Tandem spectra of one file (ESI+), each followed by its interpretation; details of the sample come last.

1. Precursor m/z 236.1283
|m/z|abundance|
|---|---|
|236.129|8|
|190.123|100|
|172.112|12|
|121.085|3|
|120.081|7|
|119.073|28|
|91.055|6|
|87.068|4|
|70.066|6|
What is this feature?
Likely formula C13H17NO3 ([M+H]+, ion C13H18NO3+). Estimated probability 1.00. tR 0.8 min.
Chance of each structure for C13H17NO3 [M+H]+: CC(=O)C(C)NC(Cc1ccccc1)C(=O)O (in silico) (19%) | something else (81%)
Peak assignments: 70.066: C4H8N+ | 91.055: C7H7+ | 119.073: C8H9N+• | 120.081: C8H10N+ | 172.112: C12H14N+ (CH2O2 + H2O lost) | 190.123: C12H16NO+ (CH2O2 lost) | 236.129: precursor

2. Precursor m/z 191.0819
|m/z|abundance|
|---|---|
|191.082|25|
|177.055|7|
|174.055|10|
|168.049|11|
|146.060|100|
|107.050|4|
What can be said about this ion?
Ion formula C10H11N2O2+; adduct and structure open. Estimated probability 1.00. tR 1.0 min.
Chance of each structure for C10H10N2O2 [M+H]+: 2-(2-hydroxy-3H-indol-3-yl)acetamide, NC(=O)CC1C(O)=Nc2ccccc21 (18%) | 2-hydroxy-3,4-dihydroquinoline-4-carboxamide, NC(=O)C1CC(O)=Nc2ccccc21 (5%) | something else (77%)
Peak assignments: 146.060: C9H8NO+ (CH3NO lost) | 174.055: C10H8NO2+ (NH3 lost) | 191.082: precursor

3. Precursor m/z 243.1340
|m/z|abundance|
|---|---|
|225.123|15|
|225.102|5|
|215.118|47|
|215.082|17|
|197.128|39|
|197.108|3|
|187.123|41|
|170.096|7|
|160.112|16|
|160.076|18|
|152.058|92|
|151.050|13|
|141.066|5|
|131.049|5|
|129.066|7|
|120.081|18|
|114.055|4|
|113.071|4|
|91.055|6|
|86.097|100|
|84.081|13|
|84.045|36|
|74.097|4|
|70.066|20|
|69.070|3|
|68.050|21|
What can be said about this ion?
Likely formula C11H18N2O4 ([M+H]+, ion C11H19N2O4+). Estimated probability 0.97. tR 1.2 min.
Peak assignments: 68.050: C4H6N+ | 70.066: C4H8N+ | 84.045: C4H6NO+ | 84.081: C5H10N+ | 86.097: C5H12N+ | 91.055: C7H7+ | 120.081: C8H10N+ | 129.066: C5H9N2O2+ | 131.049: C9H7O+ | 141.066: C6H9N2O2+ | 152.058: C7H8N2O2+• | 160.076: C10H10NO+ (CH9NO3 lost) | 197.128: C10H17N2O2+ (CH2O2 lost) | 225.123: C11H17N2O3+ (H2O lost)

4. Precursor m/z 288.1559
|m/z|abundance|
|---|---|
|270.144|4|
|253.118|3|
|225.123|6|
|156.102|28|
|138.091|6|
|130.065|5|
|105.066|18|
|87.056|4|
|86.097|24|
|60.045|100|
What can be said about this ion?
Ion formula C12H22N3O5+; adduct and structure open. Another ion of the same compound would help confirm this. Estimated probability 0.90. tR 1.5 min.
Peak assignments: 60.045: C2H6NO+ | 86.097: C5H12N+ | 105.066: C3H9N2O2+ | 130.065: C9H8N+ | 138.091: C8H12NO+ | 156.102: C8H14NO2+ | 225.123: C11H17N2O3+ (CH5NO2 lost)

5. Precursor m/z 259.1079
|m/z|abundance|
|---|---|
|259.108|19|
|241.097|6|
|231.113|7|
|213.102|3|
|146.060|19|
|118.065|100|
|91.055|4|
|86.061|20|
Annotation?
Level 3: related to the [M+H]+ ion of cyclo(-L-Phe-D-6-Hyp), O=C1C(Cc2ccccc2)NC(=O)C2(O)CCCN12, with -H2 (-2.0157 Da). So [M+H]+ of C14H14N2O3. The link is tentative. tR 1.8 min.
Peak assignments: 86.061: C4H8NO+ | 91.055: C7H7+ | 118.065: C8H8N+ | 146.060: C9H8NO+ | 213.102: C13H13N2O+ (CH2O2 lost) | 231.113: C13H15N2O2+ (CO lost) | 241.097: C14H13N2O2+ (H2O lost) | 259.108: precursor

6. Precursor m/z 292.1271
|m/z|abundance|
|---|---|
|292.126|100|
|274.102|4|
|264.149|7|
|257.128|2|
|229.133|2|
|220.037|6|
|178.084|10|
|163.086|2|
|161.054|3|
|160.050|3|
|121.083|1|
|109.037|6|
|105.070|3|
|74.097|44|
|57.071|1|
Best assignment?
Ion formula C12H19N3NaO4+; adduct and structure open. Another ion of the same compound would help confirm this. Estimated probability 0.93. tR 2.0 min.
Peak assignments: 74.097: C4H12N+ | 105.070: C8H9+ | 109.037: C3H6N2NaO+ | 160.050: C8H6N3O+ | 161.054: C3H10N2NaO4+ | 178.084: C8H13NNaO2+ | 292.126: precursor

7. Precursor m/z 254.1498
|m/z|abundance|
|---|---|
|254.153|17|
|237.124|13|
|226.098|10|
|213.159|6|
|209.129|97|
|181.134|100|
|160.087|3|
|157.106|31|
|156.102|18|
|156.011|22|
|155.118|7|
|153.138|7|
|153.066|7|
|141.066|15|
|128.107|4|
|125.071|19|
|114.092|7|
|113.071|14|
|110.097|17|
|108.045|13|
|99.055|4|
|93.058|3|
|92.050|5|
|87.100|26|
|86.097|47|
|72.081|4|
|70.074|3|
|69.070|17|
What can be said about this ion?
Ion formula probably C12H20N3O3+. Another ion of the same compound would help confirm this. Estimated probability 0.59. tR 2.0 min.
Peak assignments: 69.070: C5H9+ | 72.081: C4H10N+ | 86.097: C5H12N+ | 92.050: C6H6N+ | 99.055: C4H7N2O+ | 108.045: C6H6NO+ | 110.097: C7H12N+ | 113.071: C5H9N2O+ | 114.092: C6H12NO+ | 125.071: C6H9N2O+ | 141.066: C6H9N2O2+ | 153.066: C7H9N2O2+ | 153.138: C9H17N2+ | 155.118: C8H15N2O+ (C4H5NO2 lost) | 156.102: C8H14NO2+ (C4H6N2O lost) | 181.134: C10H17N2O+ (C2H3NO2 lost) | 209.129: C11H17N2O2+ (CH3NO lost) | 237.124: C12H17N2O3+ (NH3 lost) | 254.153: precursor

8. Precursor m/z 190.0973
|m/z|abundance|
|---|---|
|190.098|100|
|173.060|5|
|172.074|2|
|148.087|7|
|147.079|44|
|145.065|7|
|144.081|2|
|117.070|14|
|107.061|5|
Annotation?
Likely formula C10H11N3O ([M+H]+, ion C10H12N3O+). Estimated probability 0.99. tR 2.1 min.
Peak assignments: 107.061: C6H7N2+ (C4H5NO lost) | 117.070: C9H9+ (CH3N3O lost) | 147.079: C8H9N3+• | 148.087: C8H10N3+ (C2H2O lost) | 190.098: precursor

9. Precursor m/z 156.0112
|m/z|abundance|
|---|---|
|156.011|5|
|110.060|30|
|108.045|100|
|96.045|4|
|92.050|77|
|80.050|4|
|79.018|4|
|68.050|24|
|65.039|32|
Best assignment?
C6H7NO3S, seen as [M+H-H2O]+; assigned to Sulfanilic acid, Nc1ccc(S(=O)(=O)O)cc1. Class: Benzene and substituted derivatives. Estimated probability 0.99. tR 2.2 min.
Chance of each structure for C6H7NO3S [M+H-H2O]+: Sulfanilic acid, Nc1ccc(S(=O)(=O)O)cc1 (99%) | something else (1%)
Peak assignments: 65.039: C5H5+ (CHNO2S lost) | 68.050: C4H6N+ (C2O2S lost) | 80.050: C5H6N+ (CO2S lost) | 92.050: C6H6N+ (*c1ccc(N)cc1) | 108.045: C6H6NO+ (OS lost) | 156.011: precursor

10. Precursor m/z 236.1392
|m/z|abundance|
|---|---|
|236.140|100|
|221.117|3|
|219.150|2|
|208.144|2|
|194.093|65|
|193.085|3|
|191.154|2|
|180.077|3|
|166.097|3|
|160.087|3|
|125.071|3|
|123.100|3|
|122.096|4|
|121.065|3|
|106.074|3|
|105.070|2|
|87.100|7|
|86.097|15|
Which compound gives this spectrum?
Ion formula C12H18N3O2+; adduct and structure open. Estimated probability 0.95. tR 2.2 min.
Peak assignments: 86.097: C5H12N+ | 122.096: C8H12N+ | 125.071: C6H9N2O+ | 160.087: C9H10N3+ (C3H8O2 lost) | 166.097: C8H12N3O+ (C4H6O lost) | 180.077: C8H10N3O2+ (C4H8 lost) | 194.093: C9H12N3O2+ (C3H6 lost) | 236.140: precursor

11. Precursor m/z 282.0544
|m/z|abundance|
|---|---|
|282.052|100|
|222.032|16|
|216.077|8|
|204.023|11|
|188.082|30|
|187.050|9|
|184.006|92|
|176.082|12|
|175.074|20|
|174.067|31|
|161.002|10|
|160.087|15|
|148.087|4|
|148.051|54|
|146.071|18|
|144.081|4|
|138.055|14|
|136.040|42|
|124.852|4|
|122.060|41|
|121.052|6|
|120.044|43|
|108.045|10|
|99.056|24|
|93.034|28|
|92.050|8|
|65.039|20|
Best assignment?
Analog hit: Acetyl-sulfamethoxazole | CC(=O)Nc1ccc(S(=O)(=O)Nc2cc(C)on2)cc1 | [M+H]+ | delta -14.0157 | -CH2. Formula C11H11N3O4S, [M+H]+. Most simply one CH2 fewer (demethylated form or lower homolog), position undetermined. Treat the relationship as a lead only. tR 2.3 min.
Peak assignments: 65.039: C5H5+ | 92.050: C6H6N+ | 93.034: C6H5O+ | 99.056: C4H7N2O+ | 108.045: C6H6NO+ | 120.044: C7H6NO+ | 122.060: C7H8NO+ | 136.040: C7H6NO2+ | 138.055: C7H8NO2+ | 146.071: C8H8N3+ | 148.051: C7H6N3O+ | 148.087: C8H10N3+ | 160.087: C9H10N3+ | 161.002: C4H5N2O3S+ | 174.067: C9H8N3O+ | 175.074: C9H9N3O+• | 176.082: C9H10N3O+ | 184.006: C7H6NO3S+ (C4H6N2O lost) | 187.050: C10H7N2O2+ (CH5NO2S lost) | 188.082: C10H10N3O+ (CH2O3S lost) | 204.023: C9H6N3OS+ (C2H6O3 lost) | 216.077: C11H10N3O2+ (H2O2S lost) | 282.052: precursor

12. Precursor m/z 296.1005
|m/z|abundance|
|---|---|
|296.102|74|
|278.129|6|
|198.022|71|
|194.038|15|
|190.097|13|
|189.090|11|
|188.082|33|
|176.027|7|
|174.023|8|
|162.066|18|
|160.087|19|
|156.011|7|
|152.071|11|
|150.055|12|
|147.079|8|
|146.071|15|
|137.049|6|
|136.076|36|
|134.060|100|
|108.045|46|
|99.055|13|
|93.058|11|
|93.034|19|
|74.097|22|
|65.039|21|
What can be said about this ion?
Ion formula C14H15N3NaO3+; adduct and structure open. Another ion of the same compound would help confirm this. Estimated probability 0.97. tR 2.4 min.
Peak assignments: 65.039: C5H5+ | 93.034: C6H5O+ | 93.058: C6H7N+• | 99.055: C4H7N2O+ | 108.045: C6H6NO+ | 134.060: C8H8NO+ | 136.076: C8H10NO+ | 147.079: C8H12NaO+ | 150.055: C8H8NO2+ | 152.071: C8H10NO2+ | 160.087: C9H10N3+ | 162.066: C8H8N3O+ | 188.082: C10H10N3O+ | 190.097: C10H12N3O+ | 296.102: precursor

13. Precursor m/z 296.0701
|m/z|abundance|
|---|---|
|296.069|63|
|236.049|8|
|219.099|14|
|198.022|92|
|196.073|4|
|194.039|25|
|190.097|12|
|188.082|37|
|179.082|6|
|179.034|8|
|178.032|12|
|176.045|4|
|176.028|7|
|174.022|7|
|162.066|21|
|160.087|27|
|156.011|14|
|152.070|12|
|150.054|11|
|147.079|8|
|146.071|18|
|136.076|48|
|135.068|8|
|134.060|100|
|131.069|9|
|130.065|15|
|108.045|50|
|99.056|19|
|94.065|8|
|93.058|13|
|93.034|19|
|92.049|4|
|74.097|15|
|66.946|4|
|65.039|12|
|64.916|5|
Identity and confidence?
Neutral formula C12H13N3O4S ([M+H]+); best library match Acetyl-sulfamethoxazole, SMILES CC(=O)Nc1ccc(S(=O)(=O)Nc2cc(C)on2)cc1. tR 2.4 min.
Peak assignments: 65.039: C5H5+ | 92.049: C6H6N+ | 93.034: C6H5O+ | 93.058: C6H7N+• | 94.065: C6H8N+ | 99.056: C4H7N2O+ (*Nc1cc(C)on1) | 108.045: C6H6NO+ | 134.060: C8H8NO+ (*c1ccc(NC(C)=O)cc1) | 136.076: C8H10NO+ (*c1ccc(NC(C)=O)cc1) | 146.071: C8H8N3+ | 150.054: C8H8NO2+ | 152.070: C8H10NO2+ | 156.011: C6H6NO2S+ | 160.087: C9H10N3+ | 162.066: C8H8N3O+ | 174.022: C6H8NO3S+ | 176.028: C8H6N3S+ | 188.082: C10H10N3O+ | 190.097: C10H12N3O+ | 194.039: C8H8N3OS+ | 198.022: C8H8NO3S+ (*S(=O)(=O)c1ccc(NC(C)=O)cc1) | 236.049: C10H10N3O2S+ (C2H4O2 lost) | 296.069: precursor

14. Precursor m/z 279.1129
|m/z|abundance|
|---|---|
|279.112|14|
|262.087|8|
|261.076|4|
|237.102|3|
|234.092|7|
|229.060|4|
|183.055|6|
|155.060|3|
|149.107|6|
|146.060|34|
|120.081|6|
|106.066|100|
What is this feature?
Likely formula C17H14N2O2 ([M+H]+, ion C17H15N2O2+). Estimated probability 0.82. tR 2.6 min.
Peak assignments: 106.066: C7H8N+ | 120.081: C8H10N+ | 146.060: C9H8NO+ | 183.055: C11H7N2O+ (C6H8O lost) | 234.092: C16H12NO+ (CH3NO lost) | 262.087: C17H12NO2+ (NH3 lost) | 279.112: precursor

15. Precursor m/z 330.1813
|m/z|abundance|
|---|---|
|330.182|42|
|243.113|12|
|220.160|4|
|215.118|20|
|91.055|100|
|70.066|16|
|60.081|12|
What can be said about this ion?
Ion formula probably C18H24N3O3+. Estimated probability 0.84. tR 2.6 min.
Peak assignments: 60.081: C3H10N+ | 70.066: C4H8N+ | 91.055: C7H7+ | 215.118: C13H15N2O+ | 243.113: C14H15N2O2+ (C4H9NO lost) | 330.182: precursor

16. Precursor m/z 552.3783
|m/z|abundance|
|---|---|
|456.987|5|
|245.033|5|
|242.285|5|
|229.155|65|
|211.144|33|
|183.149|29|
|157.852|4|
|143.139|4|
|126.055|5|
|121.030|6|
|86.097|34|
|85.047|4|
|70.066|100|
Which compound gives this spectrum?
Likely formula C28H49N5O6 ([M+H]+, ion C28H50N5O6+). Estimated probability 0.98. tR 2.6 min.
Chance of each structure for C28H49N5O6 [M+H]+: CC(C)CC(N)C(=O)N1CCCC1C(=O)NC(CC(C)C)C(=O)N1CCCC1C(=O)NC(CC(C)C)C(=O)O (22%) | CCC(C)C(N)C(=O)N1CCCC1C(=O)NC(C(=O)N1CCCC1C(=O)NC(C(=O)O)C(C)CC)C(C)CC (in silico) (14%) | something else (64%)
Peak assignments: 70.066: C4H8N+ | 86.097: C5H12N+ | 126.055: C6H8NO2+ | 183.149: C10H19N2O+ | 211.144: C11H19N2O2+ | 229.155: C11H21N2O3+ | 242.285: C16H36N+

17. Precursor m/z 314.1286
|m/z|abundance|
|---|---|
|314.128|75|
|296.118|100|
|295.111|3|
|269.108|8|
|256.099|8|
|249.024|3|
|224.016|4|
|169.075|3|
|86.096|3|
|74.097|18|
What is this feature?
Likely formula C20H15N3O ([M+H]+, ion C20H16N3O+). Estimated probability 0.91. tR 2.7 min.
Peak assignments: 269.108: C19H13N2+ (CH3NO lost) | 296.118: C20H14N3+ (H2O lost) | 314.128: precursor

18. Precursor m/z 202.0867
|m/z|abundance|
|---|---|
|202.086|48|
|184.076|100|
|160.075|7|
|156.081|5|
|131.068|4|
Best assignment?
C12H12NO2+ fits the precursor and fragments; [M+H]+ of C12H11NO2. Structure not assigned. tR 3.0 min.
Peak assignments: 156.081: C11H10N+ (CH2O2 lost) | 184.076: C12H10NO+ (H2O lost) | 202.086: precursor

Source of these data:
Organism: Bacillus subtilis
Treatment: sulfamethoxazole
Study: ChemProp2-Xenobiotic Metabolism
